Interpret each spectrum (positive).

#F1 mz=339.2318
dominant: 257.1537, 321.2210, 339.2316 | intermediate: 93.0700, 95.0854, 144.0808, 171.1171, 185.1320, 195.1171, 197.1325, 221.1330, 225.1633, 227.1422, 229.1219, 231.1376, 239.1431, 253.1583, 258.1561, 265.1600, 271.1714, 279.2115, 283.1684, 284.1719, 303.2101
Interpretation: Tentative composition C23H31O2+. Elutes at 4.3 min.
Peak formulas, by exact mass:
  m/z 93.0700 C7H9+
  m/z 95.0854 C7H11+
  m/z 171.1171 C13H15+
  m/z 185.1320 C14H17+
  m/z 195.1171 C15H15+
  m/z 197.1325 C15H17+
  m/z 221.1330 C17H17+
  m/z 225.1633 C17H21+
  m/z 227.1422 C16H19O+
  m/z 229.1219 C15H17O2+
  m/z 231.1376 C15H19O2+
  m/z 239.1431 C17H19O+
  m/z 253.1583 C18H21O+ loss of C5H10O
  m/z 257.1537 C17H21O2+ loss of C6H10
  m/z 279.2115 C21H27+ loss of C2H4O2
  m/z 283.1684 C19H23O2+ loss of C4H8
  m/z 303.2101 C23H27+ loss of 2 H2O
  m/z 321.2210 C23H29O+ loss of H2O
  m/z 339.2316 C23H31O2+ (precursor)

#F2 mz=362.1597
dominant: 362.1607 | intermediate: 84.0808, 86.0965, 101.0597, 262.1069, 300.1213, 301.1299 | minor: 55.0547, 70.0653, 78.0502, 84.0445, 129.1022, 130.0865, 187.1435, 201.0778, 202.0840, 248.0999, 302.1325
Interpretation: Formula only (level 4): ion C19H24NO6+; adduct uncertain. Elutes at 0.5 min.
Peak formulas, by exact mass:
  m/z 55.0547 C4H7+
  m/z 101.0597 C5H9O2+
  m/z 201.0778 C12H11NO2+•
  m/z 262.1069 C14H16NO4+
  m/z 301.1299 C17H19NO4+•
  m/z 362.1607 C19H24NO6+ (precursor)

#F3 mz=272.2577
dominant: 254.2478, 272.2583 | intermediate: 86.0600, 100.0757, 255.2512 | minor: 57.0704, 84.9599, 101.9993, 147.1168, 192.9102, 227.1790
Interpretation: Ion C16H34NO2+, likely [M+H]+ of C16H33NO2; structure open. Elutes at 5.2 min.
Candidates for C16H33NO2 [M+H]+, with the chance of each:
  CCCCCCCCCCCCN1CCOC(O)C1 (in silico): 11%
  other: 89%
Peak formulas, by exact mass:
  m/z 86.0600 C4H8NO+
  m/z 100.0757 C5H10NO+
  m/z 254.2478 C16H32NO+ loss of H2O
  m/z 272.2583 C16H34NO2+ (precursor)

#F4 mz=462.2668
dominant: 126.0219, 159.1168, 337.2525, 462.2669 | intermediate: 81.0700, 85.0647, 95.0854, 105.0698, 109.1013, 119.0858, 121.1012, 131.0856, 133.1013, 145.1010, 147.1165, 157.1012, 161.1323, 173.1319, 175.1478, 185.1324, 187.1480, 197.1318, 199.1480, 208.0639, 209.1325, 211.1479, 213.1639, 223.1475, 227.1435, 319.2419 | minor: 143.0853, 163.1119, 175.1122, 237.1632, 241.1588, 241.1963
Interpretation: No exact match. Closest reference: Taurodeoxycholic acid, CC(CCC(=O)NCCS(=O)(=O)O)C1CCC2C3CCC4CC(O)CCC4(C)C3CC(O)C12C ([M+H-2H2O]+ 464.2829), shifted by -2.0157 (-H2). That gives C26H40NO4S+. The scaffold is a hypothesis. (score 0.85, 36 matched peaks). Elutes at 3.7 min.
Peak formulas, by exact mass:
  m/z 105.0698 C8H9+
  m/z 109.1013 C8H13+
  m/z 119.0858 C9H11+
  m/z 121.1012 C9H13+
  m/z 126.0219 C2H8NO3S+
  m/z 131.0856 C10H11+
  m/z 133.1013 C10H13+
  m/z 143.0853 C11H11+
  m/z 145.1010 C11H13+
  m/z 147.1165 C11H15+
  m/z 157.1012 C12H13+
  m/z 159.1168 C12H15+
  m/z 161.1323 C12H17+
  m/z 163.1119 C11H15O+
  m/z 173.1319 C13H17+
  m/z 175.1122 C12H15O+
  m/z 175.1478 C13H19+
  m/z 185.1324 C14H17+
  m/z 187.1480 C14H19+
  m/z 197.1318 C15H17+
  m/z 199.1480 C15H19+
  m/z 208.0639 C7H14NO4S+
  m/z 209.1325 C16H17+
  m/z 211.1479 C16H19+
  m/z 213.1639 C16H21+
  m/z 223.1475 C17H19+
  m/z 227.1435 C16H19O+
  m/z 241.1588 C17H21O+
  m/z 319.2419 C24H31+
  m/z 337.2525 C24H33O+
  m/z 462.2669 C26H40NO4S+ (precursor)

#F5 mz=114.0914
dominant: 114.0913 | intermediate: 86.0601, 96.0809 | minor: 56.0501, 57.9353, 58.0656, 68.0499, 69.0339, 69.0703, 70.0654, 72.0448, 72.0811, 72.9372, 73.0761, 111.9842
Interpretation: Ion formula C6H12NO+; adduct and structure open. Elutes at 11.7 min.
Peak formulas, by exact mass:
  m/z 56.0501 C3H6N+ loss of C3H6O
  m/z 58.0656 C3H8N+ loss of C3H4O
  m/z 68.0499 C4H6N+ loss of C2H6O
  m/z 69.0339 C4H5O+ loss of C2H7N
  m/z 69.0703 C5H9+ loss of CH3NO
  m/z 70.0654 C4H8N+ loss of C2H4O
  m/z 72.0448 C3H6NO+ loss of C3H6
  m/z 72.0811 C4H10N+ loss of C2H2O
  m/z 86.0601 C4H8NO+ loss of C2H4
  m/z 96.0809 C6H10N+ loss of H2O
  m/z 114.0913 C6H12NO+ (precursor)

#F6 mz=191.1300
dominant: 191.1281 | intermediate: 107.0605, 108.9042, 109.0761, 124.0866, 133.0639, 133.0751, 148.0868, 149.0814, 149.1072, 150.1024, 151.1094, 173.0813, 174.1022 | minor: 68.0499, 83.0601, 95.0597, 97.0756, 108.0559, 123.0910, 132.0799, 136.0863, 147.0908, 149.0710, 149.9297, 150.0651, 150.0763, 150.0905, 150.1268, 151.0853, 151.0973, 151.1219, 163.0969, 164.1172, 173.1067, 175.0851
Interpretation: Ion formula C10H15N4+; adduct and structure open. Elutes at 11.8 min.
Peak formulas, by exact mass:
  m/z 68.0499 C4H6N+
  m/z 83.0601 C4H7N2+
  m/z 95.0597 C5H7N2+ loss of C5H8N2
  m/z 97.0756 C5H9N2+ loss of C5H6N2
  m/z 107.0605 C6H7N2+ loss of C4H8N2
  m/z 108.0559 C5H6N3+ loss of C5H9N
  m/z 109.0761 C6H9N2+ loss of C4H6N2
  m/z 123.0910 C7H11N2+ loss of C3H4N2
  m/z 124.0866 C6H10N3+ loss of C4H5N
  m/z 132.0799 C9H10N+ loss of CH5N3
  m/z 133.0639 C7H7N3+•
  m/z 133.0751 C8H9N2+ loss of C2H6N2
  m/z 136.0863 C7H10N3+ loss of C3H5N
  m/z 147.0908 C9H11N2+ loss of CH4N2
  m/z 148.0868 C8H10N3+ loss of C2H5N
  m/z 149.0814 C7H9N4+ loss of C3H6
  m/z 149.1072 C9H13N2+ loss of CH2N2
  m/z 150.0905 C7H10N4+•
  m/z 150.1024 C8H12N3+ loss of C2H3N
  m/z 151.0973 C7H11N4+ loss of C3H4
  m/z 163.0969 C8H11N4+ loss of C2H4
  m/z 174.1022 C10H12N3+ loss of NH3
  m/z 191.1281 C10H15N4+ (precursor)

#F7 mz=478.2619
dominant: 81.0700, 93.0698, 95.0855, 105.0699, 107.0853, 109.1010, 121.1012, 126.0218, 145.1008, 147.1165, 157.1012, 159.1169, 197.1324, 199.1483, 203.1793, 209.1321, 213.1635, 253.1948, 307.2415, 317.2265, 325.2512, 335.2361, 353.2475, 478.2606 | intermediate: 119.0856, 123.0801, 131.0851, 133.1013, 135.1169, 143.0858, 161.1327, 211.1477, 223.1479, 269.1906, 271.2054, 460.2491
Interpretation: Ion formula C26H40NO5S+; adduct and structure open. Class: Steroids and steroid derivatives. Elutes at 3.8 min.
Peak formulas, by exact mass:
  m/z 81.0700 C6H9+
  m/z 93.0698 C7H9+
  m/z 95.0855 C7H11+
  m/z 105.0699 C8H9+
  m/z 107.0853 C8H11+
  m/z 109.1010 C8H13+
  m/z 119.0856 C9H11+
  m/z 121.1012 C9H13+
  m/z 123.0801 C8H11O+
  m/z 126.0218 C2H8NO3S+
  m/z 131.0851 C10H11+
  m/z 133.1013 C10H13+
  m/z 135.1169 C10H15+
  m/z 143.0858 C11H11+
  m/z 145.1008 C11H13+
  m/z 147.1165 C11H15+
  m/z 157.1012 C12H13+
  m/z 159.1169 C12H15+
  m/z 161.1327 C12H17+
  m/z 197.1324 C15H17+
  m/z 199.1483 C15H19+
  m/z 203.1793 C15H23+
  m/z 209.1321 C16H17+
  m/z 211.1477 C16H19+
  m/z 213.1635 C16H21+
  m/z 223.1479 C17H19+
  m/z 253.1948 C19H25+
  m/z 269.1906 C19H25O+
  m/z 271.2054 C19H27O+
  m/z 307.2415 C23H31+
  m/z 317.2265 C24H29+
  m/z 335.2361 C24H31O+
  m/z 353.2475 C24H33O2+
  m/z 478.2606 C26H40NO5S+ (precursor)

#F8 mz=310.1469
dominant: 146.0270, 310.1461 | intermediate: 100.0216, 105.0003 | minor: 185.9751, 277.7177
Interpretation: Ion C16H24NO3S+, likely [M+H]+ of C16H23NO3S; structure open. Elutes at 1.9 min.
Candidates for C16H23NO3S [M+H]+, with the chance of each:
  CCC(C)(C)c1ccc(OCC2NC(C(=O)O)CS2)cc1: 16%
  Cc1ccc(C(C)(C)C)c(OCC2NC(C(=O)O)CS2)c1: 4%
  other: 80%
Peak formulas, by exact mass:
  m/z 100.0216 C4H6NS+
  m/z 105.0003 C3H5O2S+
  m/z 146.0270 C5H8NO2S+
  m/z 310.1461 C16H24NO3S+ (precursor)

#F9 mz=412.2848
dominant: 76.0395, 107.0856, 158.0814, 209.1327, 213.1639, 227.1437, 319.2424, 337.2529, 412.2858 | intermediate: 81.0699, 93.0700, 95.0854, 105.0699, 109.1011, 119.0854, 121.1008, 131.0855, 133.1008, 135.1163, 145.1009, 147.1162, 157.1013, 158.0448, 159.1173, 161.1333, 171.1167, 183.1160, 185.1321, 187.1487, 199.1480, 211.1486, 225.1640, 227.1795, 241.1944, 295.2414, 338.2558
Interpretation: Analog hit: glycodeoxycholic acid | CC(CCC(=O)NCC(=O)O)C1CCC2C3CCC4CC(O)CCC4(C)C3CC(O)C12C | [M+H-2H2O]+ | delta -2.0157 | -H2. Ion formula C26H38NO3+. The formula is firmer than the structure. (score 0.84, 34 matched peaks). Elutes at 4.5 min.
Peak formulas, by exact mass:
  m/z 76.0395 C2H6NO2+
  m/z 81.0699 C6H9+
  m/z 93.0700 C7H9+
  m/z 95.0854 C7H11+
  m/z 105.0699 C8H9+
  m/z 107.0856 C8H11+
  m/z 109.1011 C8H13+
  m/z 119.0854 C9H11+
  m/z 121.1008 C9H13+
  m/z 131.0855 C10H11+
  m/z 133.1008 C10H13+
  m/z 135.1163 C10H15+
  m/z 145.1009 C11H13+
  m/z 147.1162 C11H15+
  m/z 157.1013 C12H13+
  m/z 158.0814 C7H12NO3+
  m/z 159.1173 C12H15+
  m/z 161.1333 C12H17+
  m/z 171.1167 C13H15+
  m/z 185.1321 C14H17+
  m/z 187.1487 C14H19+
  m/z 199.1480 C15H19+
  m/z 209.1327 C16H17+
  m/z 211.1486 C16H19+
  m/z 213.1639 C16H21+
  m/z 225.1640 C17H21+
  m/z 227.1437 C16H19O+
  m/z 227.1795 C17H23+
  m/z 241.1944 C18H25+
  m/z 319.2424 C24H31+ loss of C2H7NO3
  m/z 337.2529 C24H33O+ loss of C2H5NO2
  m/z 412.2858 C26H38NO3+ (precursor)

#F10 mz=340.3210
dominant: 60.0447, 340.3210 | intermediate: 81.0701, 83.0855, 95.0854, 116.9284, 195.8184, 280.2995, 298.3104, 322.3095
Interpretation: Ion formula C21H42NO2+; adduct and structure open. Class: Carboxylic acids and derivatives. Elutes at 7.3 min.
Peak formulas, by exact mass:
  m/z 60.0447 C2H6NO+
  m/z 81.0701 C6H9+
  m/z 83.0855 C6H11+
  m/z 95.0854 C7H11+
  m/z 280.2995 C19H38N+ loss of C2H4O2
  m/z 298.3104 C19H40NO+ loss of C2H2O
  m/z 322.3095 C21H40NO+ loss of H2O
  m/z 340.3210 C21H42NO2+ (precursor)

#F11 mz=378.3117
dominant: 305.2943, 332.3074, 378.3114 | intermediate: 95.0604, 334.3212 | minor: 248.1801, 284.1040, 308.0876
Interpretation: Ion C22H40N3O2+, likely [M+H]+ of C22H39N3O2; structure open. Elutes at 5.4 min.
Candidates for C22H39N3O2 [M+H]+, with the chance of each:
  CCCCCCCCCCCCCCCC1NC(C(=O)O)Cc2[nH]cnc21 (in silico): 19%
  other: 81%
Peak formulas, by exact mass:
  m/z 95.0604 C5H7N2+
  m/z 305.2943 C20H37N2+ loss of C2H3NO2
  m/z 334.3212 C21H40N3+ loss of CO2
  m/z 378.3114 C22H40N3O2+ (precursor)

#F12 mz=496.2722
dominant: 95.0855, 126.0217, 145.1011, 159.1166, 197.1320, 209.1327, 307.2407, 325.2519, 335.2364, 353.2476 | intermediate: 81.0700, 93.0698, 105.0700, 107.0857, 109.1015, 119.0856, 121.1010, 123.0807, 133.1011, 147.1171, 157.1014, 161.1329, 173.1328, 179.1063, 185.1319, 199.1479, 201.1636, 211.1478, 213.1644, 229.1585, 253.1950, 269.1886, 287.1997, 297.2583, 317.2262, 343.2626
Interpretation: Ion formula C26H42NO6S+; adduct and structure open. Class: Steroids and steroid derivatives. Elutes at 3.7 min.
Peak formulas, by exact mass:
  m/z 81.0700 C6H9+
  m/z 93.0698 C7H9+
  m/z 95.0855 C7H11+
  m/z 105.0700 C8H9+
  m/z 107.0857 C8H11+
  m/z 109.1015 C8H13+
  m/z 119.0856 C9H11+
  m/z 121.1010 C9H13+
  m/z 123.0807 C8H11O+
  m/z 126.0217 C2H8NO3S+
  m/z 133.1011 C10H13+
  m/z 145.1011 C11H13+
  m/z 147.1171 C11H15+
  m/z 157.1014 C12H13+
  m/z 159.1166 C12H15+
  m/z 161.1329 C12H17+
  m/z 173.1328 C13H17+
  m/z 179.1063 C11H15O2+
  m/z 185.1319 C14H17+
  m/z 197.1320 C15H17+
  m/z 199.1479 C15H19+
  m/z 201.1636 C15H21+
  m/z 209.1327 C16H17+
  m/z 211.1478 C16H19+
  m/z 213.1644 C16H21+
  m/z 229.1585 C16H21O+
  m/z 253.1950 C19H25+
  m/z 287.1997 C19H27O2+
  m/z 297.2583 C22H33+
  m/z 317.2262 C24H29+
  m/z 325.2519 C23H33O+
  m/z 335.2364 C24H31O+
  m/z 343.2626 C23H35O2+
  m/z 353.2476 C24H33O2+

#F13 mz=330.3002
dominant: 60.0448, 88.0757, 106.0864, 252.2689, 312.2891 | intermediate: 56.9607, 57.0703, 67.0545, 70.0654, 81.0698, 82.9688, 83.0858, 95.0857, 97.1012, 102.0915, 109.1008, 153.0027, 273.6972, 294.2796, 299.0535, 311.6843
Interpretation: Ion formula C19H40NO3+; adduct and structure open. Elutes at 6.5 min.
Peak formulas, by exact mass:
  m/z 57.0703 C4H9+
  m/z 60.0448 C2H6NO+
  m/z 67.0545 C5H7+
  m/z 70.0654 C4H8N+
  m/z 81.0698 C6H9+
  m/z 83.0858 C6H11+
  m/z 88.0757 C4H10NO+
  m/z 95.0857 C7H11+
  m/z 97.1012 C7H13+
  m/z 102.0915 C5H12NO+
  m/z 106.0864 C4H12NO2+
  m/z 109.1008 C8H13+
  m/z 252.2689 C17H34N+ loss of C2H6O3
  m/z 294.2796 C19H36NO+ loss of 2 H2O
  m/z 312.2891 C19H38NO2+ loss of H2O

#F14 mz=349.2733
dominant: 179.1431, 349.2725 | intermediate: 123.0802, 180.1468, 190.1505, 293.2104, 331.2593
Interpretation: Ion formula C22H37O3+; adduct and structure open. Elutes at 7.0 min.
Peak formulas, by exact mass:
  m/z 123.0802 C8H11O+
  m/z 179.1431 C12H19O+
  m/z 293.2104 C18H29O3+ loss of C4H8
  m/z 349.2725 C22H37O3+ (precursor)

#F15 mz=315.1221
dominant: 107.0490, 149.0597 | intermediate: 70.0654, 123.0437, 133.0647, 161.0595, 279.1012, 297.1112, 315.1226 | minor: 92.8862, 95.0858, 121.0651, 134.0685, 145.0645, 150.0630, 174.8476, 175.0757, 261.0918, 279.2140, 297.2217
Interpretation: Ion C18H19O5+; neutral C18H18O5, RDBE 10; structure open. Elutes at 3.6 min.
Peak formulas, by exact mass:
  m/z 107.0490 C7H7O+
  m/z 121.0651 C8H9O+
  m/z 123.0437 C7H7O2+
  m/z 133.0647 C9H9O+
  m/z 149.0597 C9H9O2+
  m/z 161.0595 C10H9O2+
  m/z 279.1012 C18H15O3+ loss of 2 H2O
  m/z 297.1112 C18H17O4+ loss of H2O
  m/z 315.1226 C18H19O5+ (precursor)

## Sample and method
Sample origin: Rattus norvegicus
Acquired on: Q Exactive
Preparation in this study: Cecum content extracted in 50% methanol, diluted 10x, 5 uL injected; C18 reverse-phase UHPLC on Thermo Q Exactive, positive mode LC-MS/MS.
Run details: method: C18 reverse phase, positive mode, Q Exactive; material: cecum; setting: site NY; extract: 50% MeOH
Project: CMI - SEED - Cecum Metabolomics
